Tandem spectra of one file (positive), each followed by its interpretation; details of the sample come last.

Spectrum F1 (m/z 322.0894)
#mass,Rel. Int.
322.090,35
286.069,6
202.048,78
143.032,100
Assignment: C13H17NNaO7+; most likely C13H17NO7 as [M+Na]+. No structure assigned. Confidence 0.99. RT 1.9 min.
Candidates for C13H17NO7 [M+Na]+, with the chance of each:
O=CC(Nc1ccc(C(=O)O)cc1)C(O)C(O)C(O)CO (in silico): 16%
N-(4-carboxyphenyl)hexopyranosylamine, O=C(O)c1ccc(NC2OC(CO)C(O)C(O)C2O)cc1: 6%
O=C(O)c1cccc(NC2OC(CO)C(O)C(O)C2O)c1: 5%
other: 73%
Assigned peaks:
143.032 = C4H8NaO4+
202.048 = C9H9NNaO3+
322.090 = C13H17NNaO7+ (precursor)

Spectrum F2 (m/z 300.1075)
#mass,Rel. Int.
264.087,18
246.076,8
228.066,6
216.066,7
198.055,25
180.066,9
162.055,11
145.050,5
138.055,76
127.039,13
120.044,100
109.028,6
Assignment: C13H18NO7+; most likely C13H17NO7 as [M+H]+. No structure assigned. Confidence 1.00. RT 1.9 min.
Candidates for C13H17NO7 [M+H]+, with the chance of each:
O=C(O)c1ccccc1NC1OC(CO)C(O)C(O)C1O: 11%
anthraniloyl-O-glucose, Nc1ccccc1C(=O)OC1OC(CO)C(O)C(O)C1O: 6%
other: 83%
Assigned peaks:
109.028 = C6H5O2+
120.044 = C7H6NO+
127.039 = C6H7O3+
138.055 = C7H8NO2+
145.050 = C6H9O4+
162.055 = C9H8NO2+
180.066 = C9H10NO3+
198.055 = C12H8NO2+
216.066 = C12H10NO3+
228.066 = C13H10NO3+
246.076 = C13H12NO4+
264.087 = C13H14NO5+

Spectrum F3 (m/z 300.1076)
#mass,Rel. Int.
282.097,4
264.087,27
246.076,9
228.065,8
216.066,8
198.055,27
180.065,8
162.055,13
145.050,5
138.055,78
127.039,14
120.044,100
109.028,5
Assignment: C13H18NO7+; most likely C13H17NO7 as [M+H]+. No structure assigned. Confidence 1.00. RT 2.0 min.
Candidates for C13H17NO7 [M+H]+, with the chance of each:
O=C(O)c1ccccc1NC1OC(CO)C(O)C(O)C1O: 11%
anthraniloyl-O-glucose, Nc1ccccc1C(=O)OC1OC(CO)C(O)C(O)C1O: 6%
other: 83%
Assigned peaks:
109.028 = C6H5O2+
120.044 = C7H6NO+
127.039 = C6H7O3+
138.055 = C7H8NO2+
145.050 = C6H9O4+
162.055 = C9H8NO2+
180.065 = C9H10NO3+
198.055 = C12H8NO2+
216.066 = C12H10NO3+
228.065 = C13H10NO3+
246.076 = C13H12NO4+
264.087 = C13H14NO5+
282.097 = C13H16NO6+

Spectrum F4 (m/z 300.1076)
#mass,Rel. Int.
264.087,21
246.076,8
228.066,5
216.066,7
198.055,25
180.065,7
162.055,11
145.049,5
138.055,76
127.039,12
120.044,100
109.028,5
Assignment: C13H18NO7+; most likely C13H17NO7 as [M+H]+. No structure assigned. Confidence 1.00. RT 2.1 min.
Candidates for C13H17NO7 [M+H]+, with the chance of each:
O=C(O)c1ccccc1NC1OC(CO)C(O)C(O)C1O: 11%
anthraniloyl-O-glucose, Nc1ccccc1C(=O)OC1OC(CO)C(O)C(O)C1O: 6%
other: 83%
Assigned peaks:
109.028 = C6H5O2+
120.044 = C7H6NO+
127.039 = C6H7O3+
138.055 = C7H8NO2+
145.049 = C6H9O4+
162.055 = C9H8NO2+
180.065 = C9H10NO3+
198.055 = C12H8NO2+
216.066 = C12H10NO3+
228.066 = C13H10NO3+
246.076 = C13H12NO4+
264.087 = C13H14NO5+

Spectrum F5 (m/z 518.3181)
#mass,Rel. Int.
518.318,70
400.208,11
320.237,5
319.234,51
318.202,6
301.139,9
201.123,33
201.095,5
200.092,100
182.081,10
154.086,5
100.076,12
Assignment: C23H44N5O8+; most likely C23H43N5O8 as [M+H]+. No structure assigned. Confidence 0.99. RT 2.1 min.
Candidates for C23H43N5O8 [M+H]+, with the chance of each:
NCCCCCN(O)C(=O)CCC(=O)NCCCCCN(O)C(=O)CCC(=O)NCCCCC(=O)O (in silico): 9%
CC(C)C(NC(=O)CCC(=O)N(O)CCCCCNC(=O)CCC(=O)N(O)CCCCCN)C(=O)O (in silico): 8%
other: 83%
Assigned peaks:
100.076 = C5H10NO+
154.086 = C8H12NO2+
182.081 = C9H12NO3+
200.092 = C9H14NO4+
201.123 = C9H17N2O3+
301.139 = C13H21N2O6+
318.202 = C14H28N3O5+
319.234 = C14H31N4O4+
400.208 = C18H30N3O7+
518.318 = C23H44N5O8+ (precursor)

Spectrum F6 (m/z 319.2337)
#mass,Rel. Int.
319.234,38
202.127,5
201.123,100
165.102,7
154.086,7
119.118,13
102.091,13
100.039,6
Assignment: C14H31N4O4+; most likely C14H30N4O4 as [M+H]+. No structure assigned. Confidence 0.90. RT 2.1 min.
Candidates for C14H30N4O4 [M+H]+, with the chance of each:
NCCCCCN(O)C(=O)CCC(=O)NCCCCCNO (in silico): 15%
NCCCCCN(O)C(=O)CCC(=O)N(O)CCCCCN (in silico): 6%
other: 79%
Assigned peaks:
100.039 = C4H6NO2+
102.091 = C5H12NO+
119.118 = C5H15N2O+
154.086 = C8H12NO2+
165.102 = C9H13N2O+
201.123 = C9H17N2O3+
319.234 = C14H31N4O4+ (precursor)

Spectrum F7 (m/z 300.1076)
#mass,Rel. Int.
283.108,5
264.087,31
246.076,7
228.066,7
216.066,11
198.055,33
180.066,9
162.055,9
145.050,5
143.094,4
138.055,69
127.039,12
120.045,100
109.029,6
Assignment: C13H18NO7+; most likely C13H17NO7 as [M+H]+. No structure assigned. Confidence 1.00. RT 2.2 min.
Candidates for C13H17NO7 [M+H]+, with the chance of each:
O=C(O)c1ccccc1NC1OC(CO)C(O)C(O)C1O: 11%
anthraniloyl-O-glucose, Nc1ccccc1C(=O)OC1OC(CO)C(O)C(O)C1O: 6%
other: 83%
Assigned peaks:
109.029 = C6H5O2+
120.045 = C7H6NO+
127.039 = C6H7O3+
138.055 = C7H8NO2+
145.050 = C6H9O4+
162.055 = C9H8NO2+
180.066 = C9H10NO3+
198.055 = C12H8NO2+
216.066 = C12H10NO3+
228.066 = C13H10NO3+
246.076 = C13H12NO4+
264.087 = C13H14NO5+

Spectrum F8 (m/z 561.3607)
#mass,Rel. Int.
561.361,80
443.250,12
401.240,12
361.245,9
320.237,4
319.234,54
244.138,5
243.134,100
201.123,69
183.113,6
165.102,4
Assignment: [M+H]+ of deferoxamine (C25H48N6O8); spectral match. CC(=O)N(O)CCCCCNC(=O)CCC(=O)N(O)CCCCCNC(=O)CCC(=O)N(O)CCCCCN. Compound class: Carboxylic acids and derivatives. RT 2.2 min.
Assigned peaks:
165.102 = C9H13N2O+
183.113 = C9H15N2O2+
201.123 = C9H17N2O3+
243.134 = C11H19N2O4+ (*C(=O)CCC(=O)NCCCCCN(O)C(C)=O)
319.234 = C14H31N4O4+ (*N(O)CCCCCNC(=O)CCC(=O)N(O)CCCCCN)
361.245 = C16H33N4O5+
401.240 = C18H33N4O6+
443.250 = C20H35N4O7+
561.361 = C25H49N6O8+ (precursor)

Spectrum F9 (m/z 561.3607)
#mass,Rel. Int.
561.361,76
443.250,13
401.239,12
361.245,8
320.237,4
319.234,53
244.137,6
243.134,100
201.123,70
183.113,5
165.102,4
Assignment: C25H48N6O8, seen as [M+H]+. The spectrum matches deferoxamine, CC(=O)N(O)CCCCCNC(=O)CCC(=O)N(O)CCCCCNC(=O)CCC(=O)N(O)CCCCCN (MSI level 2). Class: Organic acids and derivatives > Carboxylic acids and derivatives. RT 2.3 min.
Assigned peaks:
165.102 = C9H13N2O+
183.113 = C9H15N2O2+
201.123 = C9H17N2O3+
243.134 = C11H19N2O4+ (*C(=O)CCC(=O)NCCCCCN(O)C(C)=O)
319.234 = C14H31N4O4+ (*N(O)CCCCCNC(=O)CCC(=O)N(O)CCCCCN)
361.245 = C16H33N4O5+
401.239 = C18H33N4O6+
443.250 = C20H35N4O7+
561.361 = C25H49N6O8+ (precursor)

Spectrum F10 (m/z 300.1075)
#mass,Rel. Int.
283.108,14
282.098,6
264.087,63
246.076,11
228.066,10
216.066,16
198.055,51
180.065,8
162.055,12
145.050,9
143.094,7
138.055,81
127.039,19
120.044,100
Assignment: C13H18NO7+; most likely C13H17NO7 as [M+H]+. No structure assigned. Confidence 0.99. RT 2.3 min.
Candidates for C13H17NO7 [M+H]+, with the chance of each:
O=C(O)c1ccccc1NC1OC(CO)C(O)C(O)C1O: 11%
anthraniloyl-O-glucose, Nc1ccccc1C(=O)OC1OC(CO)C(O)C(O)C1O: 6%
other: 83%
Assigned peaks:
120.044 = C7H6NO+
127.039 = C6H7O3+
138.055 = C7H8NO2+
145.050 = C6H9O4+
162.055 = C9H8NO2+
180.065 = C9H10NO3+
198.055 = C12H8NO2+
216.066 = C12H10NO3+
228.066 = C13H10NO3+
246.076 = C13H12NO4+
264.087 = C13H14NO5+
282.098 = C13H16NO6+

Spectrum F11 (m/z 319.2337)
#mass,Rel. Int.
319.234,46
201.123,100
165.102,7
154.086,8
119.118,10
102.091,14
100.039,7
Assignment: Composition C14H31N4O4+; not identified further. Possibly formed in the source. Confidence 0.93. RT 2.3 min.
Assigned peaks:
100.039 = C4H6NO2+
102.091 = C5H12NO+
119.118 = C5H15N2O+
154.086 = C8H12NO2+
165.102 = C9H13N2O+
201.123 = C9H17N2O3+
319.234 = C14H31N4O4+ (precursor)

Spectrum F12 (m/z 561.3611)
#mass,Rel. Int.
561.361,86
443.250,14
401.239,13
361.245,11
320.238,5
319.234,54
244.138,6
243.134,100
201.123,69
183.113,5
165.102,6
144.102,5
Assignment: Neutral formula C25H48N6O8 ([M+H]+); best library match deferoxamine, SMILES CC(=O)N(O)CCCCCNC(=O)CCC(=O)N(O)CCCCCNC(=O)CCC(=O)N(O)CCCCCN. Belongs to Organic acids and derivatives / Carboxylic acids and derivatives. RT 2.5 min.
Assigned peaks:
144.102 = C7H14NO2+ (*CCCCCN(O)C(C)=O)
165.102 = C9H13N2O+
183.113 = C9H15N2O2+
201.123 = C9H17N2O3+
243.134 = C11H19N2O4+ (*C(=O)CCC(=O)NCCCCCN(O)C(C)=O)
319.234 = C14H31N4O4+ (*N(O)CCCCCNC(=O)CCC(=O)N(O)CCCCCN)
361.245 = C16H33N4O5+
401.239 = C18H33N4O6+
443.250 = C20H35N4O7+
561.361 = C25H49N6O8+ (precursor)

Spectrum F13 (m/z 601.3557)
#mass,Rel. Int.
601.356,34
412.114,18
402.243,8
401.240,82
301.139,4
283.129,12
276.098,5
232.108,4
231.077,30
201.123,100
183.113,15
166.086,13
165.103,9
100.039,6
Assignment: Tentative: deferrioxamine E (C27H48N6O9, [M+H]+), O=C1CCC(=O)N(O)CCCCCNC(=O)CCC(=O)N(O)CCCCCNC(=O)CCC(=O)N(O)CCCCCN1, or a close isomer. Class: Phenylpropanoids and polyketides > Macrolactams. RT 3.0 min.
Assigned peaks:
100.039 = C4H6NO2+
165.103 = C9H13N2O+
166.086 = C9H12NO2+
183.113 = C9H15N2O2+
201.123 = C9H17N2O3+
283.129 = C13H19N2O5+
301.139 = C13H21N2O6+
401.240 = C18H33N4O6+
601.356 = C27H49N6O9+ (precursor)

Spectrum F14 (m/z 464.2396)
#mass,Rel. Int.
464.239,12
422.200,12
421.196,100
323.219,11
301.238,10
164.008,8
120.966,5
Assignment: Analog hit: LPE 13:0 | [M+Na]+ | delta +30.0106 | +CH2O. Formula C19H40NO8P, [M+Na]+. The formula is firmer than the structure. RT 5.8 min.
Assigned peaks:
164.008 = C2H8NNaO4P+
301.238 = C17H33O4+
421.196 = C17H35NaO8P+
464.239 = C19H40NNaO8P+ (precursor)

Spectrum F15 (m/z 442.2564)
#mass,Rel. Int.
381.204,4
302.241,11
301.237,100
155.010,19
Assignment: Composition C19H41NO8P+; not identified further. Class: Glycerophospholipids. Confidence 1.00. RT 5.9 min.
Assigned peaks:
155.010 = C3H8O5P+
301.237 = C17H33O4+
381.204 = C17H34O7P+

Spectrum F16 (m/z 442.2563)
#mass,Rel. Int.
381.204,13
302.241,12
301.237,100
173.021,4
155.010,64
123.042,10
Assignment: Composition C19H41NO8P+; not identified further. Class: Glycerophospholipids. Confidence 1.00. RT 6.1 min.
Assigned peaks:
155.010 = C3H8O5P+
173.021 = C3H10O6P+
301.237 = C17H33O4+
381.204 = C17H34O7P+

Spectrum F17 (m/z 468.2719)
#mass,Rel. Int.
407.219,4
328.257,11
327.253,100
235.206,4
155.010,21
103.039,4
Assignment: Composition C21H43NO8P+; not identified further. Class: Glycerophospholipids. Confidence 0.99. RT 6.2 min.
Assigned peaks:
103.039 = C4H7O3+
155.010 = C3H8O5P+
235.206 = C16H27O+
327.253 = C19H35O4+
407.219 = C19H36O7P+

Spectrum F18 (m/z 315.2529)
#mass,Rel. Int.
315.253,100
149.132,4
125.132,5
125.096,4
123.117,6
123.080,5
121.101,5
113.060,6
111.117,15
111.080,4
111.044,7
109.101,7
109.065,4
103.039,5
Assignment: Composition C18H35O4+; not identified further. Confidence 0.97. RT 6.3 min.
Assigned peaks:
103.039 = C4H7O3+
109.065 = C7H9O+
109.101 = C8H13+
111.044 = C6H7O2+
111.080 = C7H11O+
111.117 = C8H15+
113.060 = C6H9O2+
121.101 = C9H13+
123.080 = C8H11O+
123.117 = C9H15+
125.096 = C8H13O+
125.132 = C9H17+
149.132 = C11H17+
315.253 = C18H35O4+ (precursor)

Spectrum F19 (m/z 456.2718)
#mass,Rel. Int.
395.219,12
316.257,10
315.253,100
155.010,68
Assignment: Composition C20H43NO8P+; not identified further. Class: Glycerophospholipids. Confidence 1.00. RT 6.3 min.
Assigned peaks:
155.010 = C3H8O5P+
315.253 = C18H35O4+
395.219 = C18H36O7P+

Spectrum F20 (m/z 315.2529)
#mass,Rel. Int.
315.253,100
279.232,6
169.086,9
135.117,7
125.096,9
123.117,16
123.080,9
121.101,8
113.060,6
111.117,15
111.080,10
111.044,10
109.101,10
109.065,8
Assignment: Composition C18H35O4+; not identified further. Confidence 0.94. RT 6.4 min.
Assigned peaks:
109.065 = C7H9O+
109.101 = C8H13+
111.044 = C6H7O2+
111.080 = C7H11O+
111.117 = C8H15+
113.060 = C6H9O2+
121.101 = C9H13+
123.080 = C8H11O+
123.117 = C9H15+
125.096 = C8H13O+
135.117 = C10H15+
169.086 = C9H13O3+
279.232 = C18H31O2+
315.253 = C18H35O4+ (precursor)

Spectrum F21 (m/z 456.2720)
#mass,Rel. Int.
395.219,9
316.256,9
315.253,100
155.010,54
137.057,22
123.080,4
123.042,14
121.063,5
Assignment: Composition C20H43NO8P+; not identified further. Class: Glycerophospholipids. Confidence 1.00. RT 6.5 min.
Assigned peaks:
123.080 = C8H11O+
155.010 = C3H8O5P+
315.253 = C18H35O4+
395.219 = C18H36O7P+

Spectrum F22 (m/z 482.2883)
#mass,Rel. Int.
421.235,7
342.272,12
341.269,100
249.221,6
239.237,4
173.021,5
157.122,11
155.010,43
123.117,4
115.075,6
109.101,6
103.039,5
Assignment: Composition C22H45NO8P+; not identified further. Class: Glycerophospholipids. Confidence 0.99. RT 6.6 min.
Assigned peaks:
103.039 = C4H7O3+
109.101 = C8H13+
115.075 = C6H11O2+
123.117 = C9H15+
155.010 = C3H8O5P+
157.122 = C9H17O2+
173.021 = C3H10O6P+
239.237 = C16H31O+
249.221 = C17H29O+
341.269 = C20H37O4+
421.235 = C20H38O7P+

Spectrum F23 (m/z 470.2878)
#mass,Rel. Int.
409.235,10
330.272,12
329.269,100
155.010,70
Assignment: Composition C21H45NO8P+; not identified further. Class: Glycerophospholipids. Confidence 1.00. RT 6.8 min.
Assigned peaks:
155.010 = C3H8O5P+
329.269 = C19H37O4+
409.235 = C19H38O7P+

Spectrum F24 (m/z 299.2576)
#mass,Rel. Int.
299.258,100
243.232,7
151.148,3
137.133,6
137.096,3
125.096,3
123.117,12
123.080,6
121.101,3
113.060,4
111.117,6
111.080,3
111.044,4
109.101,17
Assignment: Composition C18H35O3+; not identified further. Confidence 0.98. RT 6.8 min.
Assigned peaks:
109.101 = C8H13+
111.044 = C6H7O2+
111.080 = C7H11O+
111.117 = C8H15+
113.060 = C6H9O2+
121.101 = C9H13+
123.080 = C8H11O+
123.117 = C9H15+
125.096 = C8H13O+
137.096 = C9H13O+
137.133 = C10H17+
151.148 = C11H19+
243.232 = C15H31O2+
299.258 = C18H35O3+ (precursor)

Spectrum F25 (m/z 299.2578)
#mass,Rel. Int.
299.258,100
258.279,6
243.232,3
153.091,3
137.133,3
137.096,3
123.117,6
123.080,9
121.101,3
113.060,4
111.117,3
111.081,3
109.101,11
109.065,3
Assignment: Composition C18H35O3+; not identified further. Confidence 0.98. RT 6.9 min.
Assigned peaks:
109.065 = C7H9O+
109.101 = C8H13+
111.081 = C7H11O+
111.117 = C8H15+
113.060 = C6H9O2+
121.101 = C9H13+
123.080 = C8H11O+
123.117 = C9H15+
137.096 = C9H13O+
137.133 = C10H17+
153.091 = C9H13O2+
243.232 = C15H31O2+
299.258 = C18H35O3+ (precursor)

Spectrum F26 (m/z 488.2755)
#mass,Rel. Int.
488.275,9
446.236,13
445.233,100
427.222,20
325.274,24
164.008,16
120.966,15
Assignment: C22H44NNaO7P+; most likely C22H44NO7P as [M+Na]+. No structure assigned. Class: Glycerophospholipids. Confidence 0.97. RT 7.1 min.
Assigned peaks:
164.008 = C2H8NNaO4P+
325.274 = C20H37O3+
427.222 = C20H37NaO6P+
445.233 = C20H39NaO7P+
488.275 = C22H44NNaO7P+ (precursor)

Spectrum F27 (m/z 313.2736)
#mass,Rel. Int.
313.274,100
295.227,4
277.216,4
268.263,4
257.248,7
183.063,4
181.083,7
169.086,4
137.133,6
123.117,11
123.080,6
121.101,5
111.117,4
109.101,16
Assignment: Composition C19H37O3+; not identified further. Confidence 0.92. RT 7.1 min.
Assigned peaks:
109.101 = C8H13+
111.117 = C8H15+
121.101 = C9H13+
123.080 = C8H11O+
123.117 = C9H15+
137.133 = C10H17+
257.248 = C16H33O2+
313.274 = C19H37O3+ (precursor)

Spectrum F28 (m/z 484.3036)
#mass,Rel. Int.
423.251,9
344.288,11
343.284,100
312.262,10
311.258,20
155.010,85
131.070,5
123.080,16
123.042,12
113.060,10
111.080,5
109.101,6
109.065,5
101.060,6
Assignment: Composition C22H47NO8P+; not identified further. Class: Glycerophospholipids. Confidence 0.99. RT 7.1 min.
Assigned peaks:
101.060 = C5H9O2+
109.065 = C7H9O+
109.101 = C8H13+
111.080 = C7H11O+
113.060 = C6H9O2+
123.080 = C8H11O+
131.070 = C6H11O3+
155.010 = C3H8O5P+
311.258 = C19H35O3+
343.284 = C20H39O4+
423.251 = C20H40O7P+

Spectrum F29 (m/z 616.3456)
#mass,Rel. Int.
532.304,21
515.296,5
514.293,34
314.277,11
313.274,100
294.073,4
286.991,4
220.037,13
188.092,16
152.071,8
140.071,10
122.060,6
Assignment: C27H55NO12P+; most likely C27H54NO12P as [M+H]+. No structure assigned. Class: Glycerophospholipids. Confidence 0.90. RT 7.1 min.
Candidates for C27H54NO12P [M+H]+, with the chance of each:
CCCCCCCCCCCCCCCC(=O)OCC(O)COP(=O)(O)OCCNCC1(O)OCC(O)C(O)C1O: 41%
CCCCCCCCCCCCCCCC(=O)OC(CO)COP(=O)(O)OCCNCC1(O)OCC(O)C(O)C1O: 13%
other: 46%
Assigned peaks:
122.060 = C7H8NO+
140.071 = C7H10NO2+
152.071 = C8H10NO2+
188.092 = C8H14NO4+
220.037 = C7H11NO5P+
294.073 = C10H17NO7P+
313.274 = C19H37O3+
514.293 = C26H45NO7P+
532.304 = C26H47NO8P+

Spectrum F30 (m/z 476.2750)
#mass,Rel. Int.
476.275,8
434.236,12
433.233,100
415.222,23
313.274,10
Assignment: C21H44NO7P, seen as [M+Na]+: LPE 16:0. (lysophosphatidylethanolamine). RT 7.2 min.
Assigned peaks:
313.274 = C19H37O3+
415.222 = C19H37NaO6P+
433.233 = C19H39NaO7P+
476.275 = C21H44NNaO7P+ (precursor)

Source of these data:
Species: Streptomyces sp.
Mass spectrometer: Q Exactive
Preparation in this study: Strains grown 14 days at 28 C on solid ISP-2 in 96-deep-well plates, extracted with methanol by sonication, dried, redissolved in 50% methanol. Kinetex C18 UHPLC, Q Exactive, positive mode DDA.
Medium: ISP-2 agar
Method: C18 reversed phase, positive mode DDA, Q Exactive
Extract: methanol
Material: culture extract
Time: 14 days
Data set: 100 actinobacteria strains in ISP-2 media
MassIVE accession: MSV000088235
